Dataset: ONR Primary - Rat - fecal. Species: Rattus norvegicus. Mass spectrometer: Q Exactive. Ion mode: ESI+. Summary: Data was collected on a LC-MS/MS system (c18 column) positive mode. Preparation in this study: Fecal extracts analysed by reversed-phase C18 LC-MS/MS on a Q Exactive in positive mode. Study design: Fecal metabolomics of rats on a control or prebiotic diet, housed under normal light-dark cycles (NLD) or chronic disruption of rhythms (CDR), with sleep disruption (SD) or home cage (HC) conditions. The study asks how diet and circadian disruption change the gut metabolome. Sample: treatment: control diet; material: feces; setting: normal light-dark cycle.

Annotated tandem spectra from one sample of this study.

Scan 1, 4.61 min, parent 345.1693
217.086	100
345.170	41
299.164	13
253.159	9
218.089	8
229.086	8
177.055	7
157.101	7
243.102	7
The ion is C20H25O5+. Class: Prenol lipids. Confidence 1.00.
Assigned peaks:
  157.101 C12H13+
  177.055 C10H9O3+
  217.086 C13H13O3+
  229.086 C14H13O3+
  243.102 C15H15O3+
  253.159 C18H21O+ (loss of C2H4O4)
  299.164 C19H23O3+ (loss of CH2O2)
  345.170 C20H25O5+ (precursor)

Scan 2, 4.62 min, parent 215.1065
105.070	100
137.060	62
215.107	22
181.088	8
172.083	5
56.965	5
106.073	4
The ion is C14H15O2+. Class: Stilbenes. Confidence 1.00.
Assigned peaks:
  105.070 C8H9+
  137.060 C8H9O2+ (loss of C6H6)
  215.107 C14H15O2+ (precursor)

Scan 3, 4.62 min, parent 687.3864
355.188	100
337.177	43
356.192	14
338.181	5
The ion is C40H56NaO8+. Confidence 0.96.
Assigned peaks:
  337.177 C20H26NaO3+
  355.188 C20H28NaO4+

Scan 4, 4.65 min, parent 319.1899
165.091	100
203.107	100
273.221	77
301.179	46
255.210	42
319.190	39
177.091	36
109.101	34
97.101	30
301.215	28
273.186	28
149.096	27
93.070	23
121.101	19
The ion is C19H27O4+. Confidence 0.99.
Assigned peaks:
  93.070 C7H9+
  97.101 C7H13+
  109.101 C8H13+
  121.101 C9H13+
  149.096 C10H13O+
  165.091 C10H13O2+
  177.091 C11H13O2+
  203.107 C13H15O2+
  273.186 C18H25O2+ (loss of CH2O2)
  301.179 C19H25O3+ (loss of H2O)
  319.190 C19H27O4+ (precursor)

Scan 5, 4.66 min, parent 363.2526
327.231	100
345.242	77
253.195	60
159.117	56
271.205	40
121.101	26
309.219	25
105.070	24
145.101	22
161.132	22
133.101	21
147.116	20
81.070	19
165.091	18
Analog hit: Digitoxigenin | CC12CCC(O)CC1CCC1C2CCC2(C)C(C3=CC(=O)OC3)CCC12O | [M+H]+ | delta -12.0000 | -C. So [M+H]+ of C22H34O4. The link is tentative.
Assigned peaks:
  81.070 C6H9+
  105.070 C8H9+
  121.101 C9H13+
  133.101 C10H13+
  145.101 C11H13+
  147.116 C11H15+
  159.117 C12H15+
  161.132 C12H17+
  165.091 C10H13O2+
  327.231 C22H31O2+ (loss of 2 H2O)
  345.242 C22H33O3+ (loss of H2O)

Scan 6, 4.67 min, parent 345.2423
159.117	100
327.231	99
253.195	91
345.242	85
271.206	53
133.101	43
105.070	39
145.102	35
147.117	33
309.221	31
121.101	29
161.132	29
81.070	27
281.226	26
The ion is C22H33O3+. Confidence 1.00.
Assigned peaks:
  81.070 C6H9+
  105.070 C8H9+
  121.101 C9H13+
  133.101 C10H13+
  145.102 C11H13+
  147.117 C11H15+
  159.117 C12H15+
  161.132 C12H17+
  253.195 C19H25+ (loss of C3H8O3)
  271.206 C19H27O+ (loss of C3H6O2)
  281.226 C21H29+ (loss of CH2O2 + H2O)
  309.221 C22H29O+ (loss of 2 H2O)
  327.231 C22H31O2+ (loss of H2O)
  345.242 C22H33O3+ (precursor)

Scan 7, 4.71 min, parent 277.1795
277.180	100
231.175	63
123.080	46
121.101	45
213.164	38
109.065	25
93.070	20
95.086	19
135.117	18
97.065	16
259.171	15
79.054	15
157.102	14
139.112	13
The ion is C17H25O3+. Confidence 1.00.
Assigned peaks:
  79.054 C6H7+
  93.070 C7H9+
  95.086 C7H11+
  97.065 C6H9O+
  109.065 C7H9O+
  121.101 C9H13+
  123.080 C8H11O+
  135.117 C10H15+
  139.112 C9H15O+
  157.102 C12H13+
  213.164 C16H21+ (loss of CH2O2 + H2O)
  231.175 C16H23O+ (loss of CH2O2)
  277.180 C17H25O3+ (precursor)
Possible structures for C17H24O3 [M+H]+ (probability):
  0.44 13-Keto-8(14)-Podocarpen-18-oic acid, CC1(C(=O)O)CCCC2(C)C3CCC(=O)C=C3CCC12
  0.56 none of these

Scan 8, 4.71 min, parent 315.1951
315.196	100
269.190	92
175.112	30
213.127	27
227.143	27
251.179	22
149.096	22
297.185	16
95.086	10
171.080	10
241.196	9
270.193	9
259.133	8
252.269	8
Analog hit: 7-hydroxy-1,4a-dimethyl-9-oxo-7-propan-2-yl-2,3,4,4b,5,6,10,10a-octahydrophenanthrene-1-carboxylic acid | CC(C)C1(O)C=C2C(=O)CC3C(C)(C(=O)O)CCCC3(C)C2CC1 | [M+H-H2O]+ | delta -2.0157 | -H2. That gives C20H27O3+. Treat the relationship as a lead only.
Assigned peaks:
  95.086 C7H11+
  149.096 C10H13O+
  175.112 C12H15O+
  213.127 C15H17O+
  227.143 C16H19O+ (loss of C4H8O2)
  241.196 C18H25+ (loss of C2H2O3)
  251.179 C19H23+ (loss of CH2O2 + H2O)
  259.133 C16H19O3+ (loss of C4H8)
  269.190 C19H25O+ (loss of CH2O2)
  297.185 C20H25O2+ (loss of H2O)
  315.196 C20H27O3+ (precursor)

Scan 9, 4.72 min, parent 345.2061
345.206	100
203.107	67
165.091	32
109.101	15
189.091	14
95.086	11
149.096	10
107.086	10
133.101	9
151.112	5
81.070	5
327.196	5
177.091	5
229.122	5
The ion is C21H29O4+. Confidence 0.99.
Assigned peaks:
  81.070 C6H9+
  95.086 C7H11+
  107.086 C8H11+
  109.101 C8H13+
  133.101 C10H13+
  149.096 C10H13O+
  151.112 C10H15O+
  165.091 C10H13O2+
  177.091 C11H13O2+
  189.091 C12H13O2+
  203.107 C13H15O2+
  229.122 C15H17O2+
  327.196 C21H27O3+ (loss of H2O)
  345.206 C21H29O4+ (precursor)

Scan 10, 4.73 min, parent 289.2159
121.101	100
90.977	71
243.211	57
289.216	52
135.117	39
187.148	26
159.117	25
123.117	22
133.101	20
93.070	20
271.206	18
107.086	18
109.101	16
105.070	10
The ion is C19H29O2+. Confidence 1.00.
Assigned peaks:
  93.070 C7H9+
  105.070 C8H9+
  107.086 C8H11+
  109.101 C8H13+
  121.101 C9H13+
  123.117 C9H15+
  133.101 C10H13+
  135.117 C10H15+
  159.117 C12H15+
  187.148 C14H19+
  243.211 C18H27+ (loss of CH2O2)
  271.206 C19H27O+ (loss of H2O)
  289.216 C19H29O2+ (precursor)

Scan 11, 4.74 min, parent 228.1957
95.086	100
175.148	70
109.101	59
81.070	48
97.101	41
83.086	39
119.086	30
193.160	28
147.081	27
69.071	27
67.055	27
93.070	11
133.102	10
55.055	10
The ion is C13H26NO2+. Confidence 1.00.
Assigned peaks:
  55.055 C4H7+
  67.055 C5H7+
  69.071 C5H9+
  81.070 C6H9+
  83.086 C6H11+
  93.070 C7H9+
  95.086 C7H11+
  97.101 C7H13+
  109.101 C8H13+
  119.086 C9H11+
  133.102 C10H13+ (loss of C3H13NO2)
  175.148 C13H19+ (loss of 2 H2O + NH3)
  193.160 C13H21O+ (loss of H2O + NH3)

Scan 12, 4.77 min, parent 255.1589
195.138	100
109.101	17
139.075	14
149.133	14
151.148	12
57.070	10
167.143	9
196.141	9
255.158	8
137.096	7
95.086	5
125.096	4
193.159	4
Ion C14H23O4+, likely [M+H]+ of C14H22O4; structure open. Confidence 0.91.
Assigned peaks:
  57.070 C4H9+
  95.086 C7H11+
  109.101 C8H13+
  125.096 C8H13O+
  137.096 C9H13O+
  139.075 C8H11O2+
  149.133 C11H17+
  151.148 C11H19+
  167.143 C11H19O+ (loss of C3H4O3)
  193.159 C13H21O+ (loss of CH2O3)
  195.138 C12H19O2+ (loss of C2H4O2)
  255.158 C14H23O4+ (precursor)

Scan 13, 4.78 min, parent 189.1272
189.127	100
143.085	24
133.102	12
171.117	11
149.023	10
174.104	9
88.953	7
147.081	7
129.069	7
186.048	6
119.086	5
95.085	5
The ion is C13H17O+. Confidence 1.00.
Assigned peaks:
  95.085 C7H11+ (loss of C6H6O)
  119.086 C9H11+ (loss of C4H6O)
  129.069 C10H9+ (loss of C3H8O)
  133.102 C10H13+ (loss of C3H4O)
  143.085 C11H11+ (loss of C2H6O)
  147.081 C10H11O+ (loss of C3H6)
  171.117 C13H15+ (loss of H2O)
  174.104 C12H14O+•
  189.127 C13H17O+ (precursor)

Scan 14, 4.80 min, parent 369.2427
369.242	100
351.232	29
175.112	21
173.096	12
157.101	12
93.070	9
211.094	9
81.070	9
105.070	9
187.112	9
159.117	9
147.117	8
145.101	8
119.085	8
The ion is C24H33O3+. Class: Steroids and steroid derivatives. Confidence 1.00.
Assigned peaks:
  81.070 C6H9+
  93.070 C7H9+
  105.070 C8H9+
  119.085 C9H11+
  145.101 C11H13+
  147.117 C11H15+
  157.101 C12H13+
  159.117 C12H15+
  173.096 C12H13O+
  175.112 C12H15O+
  187.112 C13H15O+
  351.232 C24H31O2+ (loss of H2O)
  369.242 C24H33O3+ (precursor)

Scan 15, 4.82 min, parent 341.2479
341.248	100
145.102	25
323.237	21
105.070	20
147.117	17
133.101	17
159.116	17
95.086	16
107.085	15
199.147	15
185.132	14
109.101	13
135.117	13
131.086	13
The ion is C23H33O2+. Class: Steroids and steroid derivatives. Confidence 1.00.
Assigned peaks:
  95.086 C7H11+
  105.070 C8H9+
  107.085 C8H11+
  109.101 C8H13+
  131.086 C10H11+
  133.101 C10H13+
  135.117 C10H15+
  145.102 C11H13+
  147.117 C11H15+
  159.116 C12H15+
  185.132 C14H17+
  199.147 C15H19+
  323.237 C23H31O+ (loss of H2O)
  341.248 C23H33O2+ (precursor)

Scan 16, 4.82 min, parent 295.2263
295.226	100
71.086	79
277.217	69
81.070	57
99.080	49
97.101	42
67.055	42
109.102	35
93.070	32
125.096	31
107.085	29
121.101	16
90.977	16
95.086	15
The ion is C18H31O3+. Confidence 1.00.
Assigned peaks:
  67.055 C5H7+
  71.086 C5H11+
  81.070 C6H9+
  93.070 C7H9+
  95.086 C7H11+
  97.101 C7H13+
  99.080 C6H11O+
  107.085 C8H11+
  109.102 C8H13+
  121.101 C9H13+
  125.096 C8H13O+
  277.217 C18H29O2+ (loss of H2O)
  295.226 C18H31O3+ (precursor)

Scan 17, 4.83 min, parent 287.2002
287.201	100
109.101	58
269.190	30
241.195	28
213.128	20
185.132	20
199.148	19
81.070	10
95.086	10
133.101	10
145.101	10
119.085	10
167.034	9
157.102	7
The ion is C19H27O2+. Confidence 0.99.
Assigned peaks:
  81.070 C6H9+
  95.086 C7H11+
  109.101 C8H13+
  119.085 C9H11+
  133.101 C10H13+
  145.101 C11H13+
  157.102 C12H13+
  185.132 C14H17+
  199.148 C15H19+ (loss of C4H8O2)
  213.128 C15H17O+ (loss of C4H10O)
  241.195 C18H25+ (loss of CH2O2)
  269.190 C19H25O+ (loss of H2O)
  287.201 C19H27O2+ (precursor)

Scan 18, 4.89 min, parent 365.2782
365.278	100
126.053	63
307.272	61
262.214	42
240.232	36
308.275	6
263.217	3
Lauramidopropyl betaine, CCCCCCCCCCCC(=O)NCCC[N+](C)(C)CC(=O)[O-] or a close isomer (C19H38N2O3, [M+Na]+). Confidence 0.94.
Assigned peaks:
  126.053 C4H9NNaO2+
  240.232 C15H30NO+
  262.214 C15H29NNaO+
  307.272 C17H36N2NaO+ (loss of C2H2O2)
  365.278 C19H38N2NaO3+ (precursor)
Possible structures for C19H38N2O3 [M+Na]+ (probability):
  0.94 Lauramidopropyl betaine, CCCCCCCCCCCC(=O)NCCC[N+](C)(C)CC(=O)[O-]
  0.06 none of these

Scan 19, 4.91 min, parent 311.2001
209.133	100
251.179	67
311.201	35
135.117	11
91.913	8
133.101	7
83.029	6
The ion is C21H27O2+. Confidence 0.96.
Assigned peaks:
  133.101 C10H13+
  135.117 C10H15+
  209.133 C16H17+
  251.179 C19H23+ (loss of C2H4O2)
  311.201 C21H27O2+ (precursor)
Possible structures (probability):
  0.17 methyl 7-oxodehydroabietate, COC(=O)C1(C)CCCC2(C)c3ccc(C(C)C)cc3C(=O)CC12 as [M+H-H2O]+
  0.06 COC(=O)C1(C)CCCc2c1cc1cc(C(C)C)ccc1c2C as [M+H]+
  0.05 20-Nor-3alpha-acetoxy-abieta-5,7,9,11,13-pentaene, CC(=O)OC1CCc2c(ccc3cc(C(C)C)ccc23)C1(C)C as [M+H]+
  0.72 none of these

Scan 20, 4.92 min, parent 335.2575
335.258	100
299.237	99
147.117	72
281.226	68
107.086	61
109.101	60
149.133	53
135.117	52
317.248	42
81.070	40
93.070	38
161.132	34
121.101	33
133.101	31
Level 3: C21H34O3 | [M+H]+ | 11-Keto-pregnanediol or isomer | CC(O)C1CCC2C3CCC4CC(O)CCC4(C)C3C(=O)CC12C.
Assigned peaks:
  107.086 C8H11+
  109.101 C8H13+
  121.101 C9H13+
  133.101 C10H13+
  135.117 C10H15+
  147.117 C11H15+
  149.133 C11H17+
  161.132 C12H17+
  281.226 C21H29+ (loss of 3 H2O)
  299.237 C21H31O+ (loss of 2 H2O)
  317.248 C21H33O2+ (loss of H2O)
  335.258 C21H35O3+ (precursor)

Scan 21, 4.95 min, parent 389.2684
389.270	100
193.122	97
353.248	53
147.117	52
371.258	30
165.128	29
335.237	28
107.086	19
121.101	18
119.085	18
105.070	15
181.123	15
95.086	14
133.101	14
Ion C24H37O4+, likely [M+H]+ of C24H36O4; structure open. Class: Steroids and steroid derivatives. Confidence 0.71.
Assigned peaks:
  95.086 C7H11+
  105.070 C8H9+
  107.086 C8H11+
  119.085 C9H11+
  121.101 C9H13+
  133.101 C10H13+
  147.117 C11H15+
  165.128 C11H17O+
  181.123 C11H17O2+
  193.122 C12H17O2+
  335.237 C24H31O+ (loss of 3 H2O)
  353.248 C24H33O2+ (loss of 2 H2O)
  371.258 C24H35O3+ (loss of H2O)
  389.270 C24H37O4+ (precursor)
Possible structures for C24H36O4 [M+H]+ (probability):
  0.18 3beta-Hydroxy-11-oxo-5beta-chol-8-en-24-oic Acid, CC(CCC(=O)O)C1CCC2C3=C(C(=O)CC21C)C1(C)CCC(O)CC1CC3
  0.09 3beta-Hydroxy-7-oxochol-5-en-24-oic Acid, CC(CCC(=O)O)C1CCC2C3C(=O)C=C4CC(O)CCC4(C)C3CCC12C
  0.04 3,6-Diketocholanic acid, CC(CCC(=O)O)C1CCC2C3CC(=O)C4CC(=O)CCC4(C)C3CCC12C
  0.69 none of these

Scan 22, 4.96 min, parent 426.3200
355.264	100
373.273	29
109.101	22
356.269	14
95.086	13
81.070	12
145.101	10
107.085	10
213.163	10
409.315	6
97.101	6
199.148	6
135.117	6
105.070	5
C24H40O5, [M+NH4]+: cholic acid or an isomer (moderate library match). CC(CCC(=O)O)C1CCC2C3C(O)CC4CC(O)CCC4(C)C3CC(O)C12C. (Lipids and lipid-like molecules > Steroids and steroid derivatives).
Assigned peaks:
  81.070 C6H9+
  95.086 C7H11+
  105.070 C8H9+
  107.085 C8H11+
  109.101 C8H13+
  145.101 C11H13+
  199.148 C15H19+
  213.163 C16H21+
  355.264 C24H35O2+ (loss of H9NO3)
  373.273 C24H37O3+ (loss of 2 H2O + NH3)

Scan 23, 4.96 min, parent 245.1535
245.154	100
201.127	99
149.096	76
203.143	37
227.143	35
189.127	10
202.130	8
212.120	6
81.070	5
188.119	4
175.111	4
The ion is C16H21O2+. Class: Benzopyrans. Confidence 1.00.
Assigned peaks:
  81.070 C6H9+
  149.096 C10H13O+ (loss of C6H8O)
  175.111 C12H15O+ (loss of C4H6O)
  189.127 C13H17O+ (loss of C3H4O)
  201.127 C14H17O+ (loss of C2H4O)
  203.143 C14H19O+ (loss of C2H2O)
  227.143 C16H19O+ (loss of H2O)
  245.154 C16H21O2+ (precursor)

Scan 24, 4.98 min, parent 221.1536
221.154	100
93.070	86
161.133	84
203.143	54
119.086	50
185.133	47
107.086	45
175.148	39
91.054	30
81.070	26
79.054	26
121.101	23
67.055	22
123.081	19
The ion is C14H21O2+. Confidence 1.00.
Assigned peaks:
  67.055 C5H7+
  79.054 C6H7+
  81.070 C6H9+
  91.054 C7H7+
  93.070 C7H9+
  107.086 C8H11+
  119.086 C9H11+
  121.101 C9H13+
  123.081 C8H11O+ (loss of C6H10O)
  161.133 C12H17+ (loss of C2H4O2)
  175.148 C13H19+ (loss of CH2O2)
  185.133 C14H17+ (loss of 2 H2O)
  203.143 C14H19O+ (loss of H2O)
  221.154 C14H21O2+ (precursor)

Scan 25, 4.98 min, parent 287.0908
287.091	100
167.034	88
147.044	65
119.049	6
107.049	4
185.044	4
C16H14O5, seen as [M+H]+. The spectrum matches Sakuranetin, c1cc(C2CC(=O)c3c(O)cc(OC)cc3O2)ccc1O (MSI level 2).
Assigned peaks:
  119.049 C8H7O+
  147.044 C9H7O2+
  167.034 C8H7O4+
  287.091 C16H15O5+ (precursor)

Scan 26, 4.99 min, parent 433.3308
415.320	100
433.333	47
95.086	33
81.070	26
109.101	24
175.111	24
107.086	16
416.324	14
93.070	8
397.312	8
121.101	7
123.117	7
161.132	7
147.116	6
The ion is C27H45O4+. Confidence 1.00.
Assigned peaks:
  81.070 C6H9+
  93.070 C7H9+
  95.086 C7H11+
  107.086 C8H11+
  109.101 C8H13+
  121.101 C9H13+
  123.117 C9H15+
  147.116 C11H15+
  161.132 C12H17+
  175.111 C12H15O+
  397.312 C27H41O2+ (loss of 2 H2O)
  415.320 C27H43O3+ (loss of H2O)
  433.333 C27H45O4+ (precursor)

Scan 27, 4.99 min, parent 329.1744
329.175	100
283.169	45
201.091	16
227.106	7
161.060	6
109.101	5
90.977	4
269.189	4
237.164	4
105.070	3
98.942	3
The ion is C20H25O4+. Confidence 1.00.
Assigned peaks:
  105.070 C8H9+
  109.101 C8H13+
  161.060 C10H9O2+
  201.091 C13H13O2+
  227.106 C15H15O2+
  237.164 C18H21+ (loss of C2H4O4)
  283.169 C19H23O2+ (loss of CH2O2)
  329.175 C20H25O4+ (precursor)

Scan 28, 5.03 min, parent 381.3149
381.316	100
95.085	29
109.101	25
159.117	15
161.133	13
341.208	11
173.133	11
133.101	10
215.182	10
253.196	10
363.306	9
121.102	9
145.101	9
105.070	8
The ion is C27H41O+. Class: Steroids and steroid derivatives. Confidence 1.00.
Assigned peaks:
  95.085 C7H11+
  105.070 C8H9+
  109.101 C8H13+
  121.102 C9H13+
  133.101 C10H13+
  145.101 C11H13+
  159.117 C12H15+
  161.133 C12H17+
  173.133 C13H17+
  253.196 C19H25+
  363.306 C27H39+ (loss of H2O)
  381.316 C27H41O+ (precursor)

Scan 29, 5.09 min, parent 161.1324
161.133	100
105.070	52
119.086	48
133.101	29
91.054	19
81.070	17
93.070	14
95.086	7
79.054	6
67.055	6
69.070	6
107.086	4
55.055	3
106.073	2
The ion is C12H17+. Confidence 0.99.
Assigned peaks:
  55.055 C4H7+
  67.055 C5H7+ (loss of C7H10)
  69.070 C5H9+ (loss of C7H8)
  79.054 C6H7+ (loss of C6H10)
  81.070 C6H9+ (loss of C6H8)
  91.054 C7H7+ (loss of C5H10)
  93.070 C7H9+ (loss of C5H8)
  95.086 C7H11+ (loss of C5H6)
  105.070 C8H9+ (loss of C4H8)
  107.086 C8H11+ (loss of C4H6)
  119.086 C9H11+ (loss of C3H6)
  133.101 C10H13+ (loss of C2H4)
  161.133 C12H17+ (precursor)

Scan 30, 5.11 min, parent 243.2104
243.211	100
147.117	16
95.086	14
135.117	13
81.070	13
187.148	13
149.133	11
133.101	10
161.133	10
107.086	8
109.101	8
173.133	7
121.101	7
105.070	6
The ion is C18H27+. Confidence 1.00.
Assigned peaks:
  81.070 C6H9+
  95.086 C7H11+
  105.070 C8H9+
  107.086 C8H11+
  109.101 C8H13+
  121.101 C9H13+
  133.101 C10H13+
  135.117 C10H15+
  147.117 C11H15+ (loss of C7H12)
  149.133 C11H17+ (loss of C7H10)
  161.133 C12H17+ (loss of C6H10)
  173.133 C13H17+ (loss of C5H10)
  187.148 C14H19+ (loss of C4H8)
  243.211 C18H27+ (precursor)
